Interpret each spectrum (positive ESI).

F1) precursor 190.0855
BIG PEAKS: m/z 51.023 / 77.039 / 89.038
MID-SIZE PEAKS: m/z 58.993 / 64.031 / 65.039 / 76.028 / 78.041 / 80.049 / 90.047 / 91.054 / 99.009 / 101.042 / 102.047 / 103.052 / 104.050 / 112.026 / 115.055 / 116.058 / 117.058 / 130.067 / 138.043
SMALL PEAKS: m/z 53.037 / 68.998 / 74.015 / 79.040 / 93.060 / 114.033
Best ion formula, uncertain: C11H12NO2+. Elutes at 1.6 min.
Annotated peaks: 51.023 C4H3+ | 53.037 C4H5+ | 65.039 C5H5+ | 77.039 C6H5+ | 80.049 C5H6N+ | 89.038 C7H5+ | 91.054 C7H7+ loss of C4H5NO2 | 103.052 C8H7+ loss of C3H5NO2 | 104.050 C7H6N+ loss of C4H6O2 | 115.055 C9H7+ loss of C2H5NO2

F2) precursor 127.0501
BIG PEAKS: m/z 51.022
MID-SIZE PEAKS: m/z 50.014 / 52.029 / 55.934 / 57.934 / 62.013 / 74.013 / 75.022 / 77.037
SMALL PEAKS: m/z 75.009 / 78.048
Ion C5H7N2O2+, likely [M+H]+ of C5H6N2O2; structure open. Elutes at 0.5 min.
Annotated peaks: 51.022 C4H3+ loss of CH4N2O2

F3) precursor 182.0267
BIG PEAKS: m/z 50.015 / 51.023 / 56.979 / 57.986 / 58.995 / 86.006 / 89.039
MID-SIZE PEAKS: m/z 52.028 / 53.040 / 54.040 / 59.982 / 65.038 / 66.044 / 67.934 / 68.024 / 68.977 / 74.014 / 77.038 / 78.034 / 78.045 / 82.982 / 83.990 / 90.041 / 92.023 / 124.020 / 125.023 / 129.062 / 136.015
Best ion formula, uncertain: C8H8NO2S+. Elutes at 1.2 min.
Annotated peaks: 51.023 C4H3+ | 56.979 C2HS+ | 58.995 C2H3S+ | 65.038 C5H5+ | 77.038 C6H5+ | 78.034 C5H4N+ | 83.990 C3H2NS+ loss of C5H6O2 | 86.006 C3H4NS+ loss of C5H4O2 | 89.039 C7H5+ loss of CH3NO2S | 124.020 C6H6NS+ loss of C2H2O2

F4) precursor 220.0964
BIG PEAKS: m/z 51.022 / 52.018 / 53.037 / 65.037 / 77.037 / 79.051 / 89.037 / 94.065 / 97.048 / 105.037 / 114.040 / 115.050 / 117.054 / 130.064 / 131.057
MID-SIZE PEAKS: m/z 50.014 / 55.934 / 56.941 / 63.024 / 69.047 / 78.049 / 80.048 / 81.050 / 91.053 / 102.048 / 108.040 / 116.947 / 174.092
Best ion formula, uncertain: C12H14NO3+. Elutes at 0.7 min.
Annotated peaks: 51.022 C4H3+ | 52.018 C3H2N+ | 53.037 C4H5+ | 63.024 C5H3+ | 65.037 C5H5+ | 77.037 C6H5+ | 80.048 C5H6N+ | 89.037 C7H5+ | 91.053 C7H7+ | 94.065 C6H8N+ | 117.054 C5H9O3+ | 130.064 C9H8N+ loss of C3H6O3 | 174.092 C11H12NO+ loss of CH2O2

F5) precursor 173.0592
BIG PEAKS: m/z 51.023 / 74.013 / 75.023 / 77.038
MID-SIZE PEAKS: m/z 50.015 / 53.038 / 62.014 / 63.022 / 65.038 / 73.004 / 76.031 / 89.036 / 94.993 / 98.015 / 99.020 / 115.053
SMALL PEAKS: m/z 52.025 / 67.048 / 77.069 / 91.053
The ion is C11H9O2+. Elutes at 1.6 min.
Annotated peaks: 51.023 C4H3+ | 53.038 C4H5+ | 63.022 C5H3+ | 65.038 C5H5+ | 77.038 C6H5+ loss of C5H4O2 | 115.053 C9H7+ loss of C2H2O2

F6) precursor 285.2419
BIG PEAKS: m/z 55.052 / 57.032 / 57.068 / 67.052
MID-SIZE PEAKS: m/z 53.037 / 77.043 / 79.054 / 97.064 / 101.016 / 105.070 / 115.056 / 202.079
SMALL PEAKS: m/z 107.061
The ion is C17H33O3+. Elutes at 2.5 min.
Annotated peaks: 53.037 C4H5+ | 55.052 C4H7+ | 57.032 C3H5O+ | 57.068 C4H9+ | 79.054 C6H7+ | 97.064 C6H9O+ | 105.070 C8H9+

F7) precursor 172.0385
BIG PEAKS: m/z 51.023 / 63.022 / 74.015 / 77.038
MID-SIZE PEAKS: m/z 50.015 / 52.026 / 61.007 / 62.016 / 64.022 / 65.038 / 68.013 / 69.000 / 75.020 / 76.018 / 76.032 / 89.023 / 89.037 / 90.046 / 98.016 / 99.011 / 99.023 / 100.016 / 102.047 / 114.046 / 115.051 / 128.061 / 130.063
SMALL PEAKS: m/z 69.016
Best ion formula, uncertain: C10H6NO2+. Elutes at 1.6 min.
Annotated peaks: 51.023 C4H3+ | 63.022 C5H3+ | 68.013 C3H2NO+ | 89.037 C7H5+ loss of C3HNO2

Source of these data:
Source: Antarctic bacteria
Instrument: Agilent QTOF
Medium: IMA
Treatment: lipopolysaccharide (LPS)
Project: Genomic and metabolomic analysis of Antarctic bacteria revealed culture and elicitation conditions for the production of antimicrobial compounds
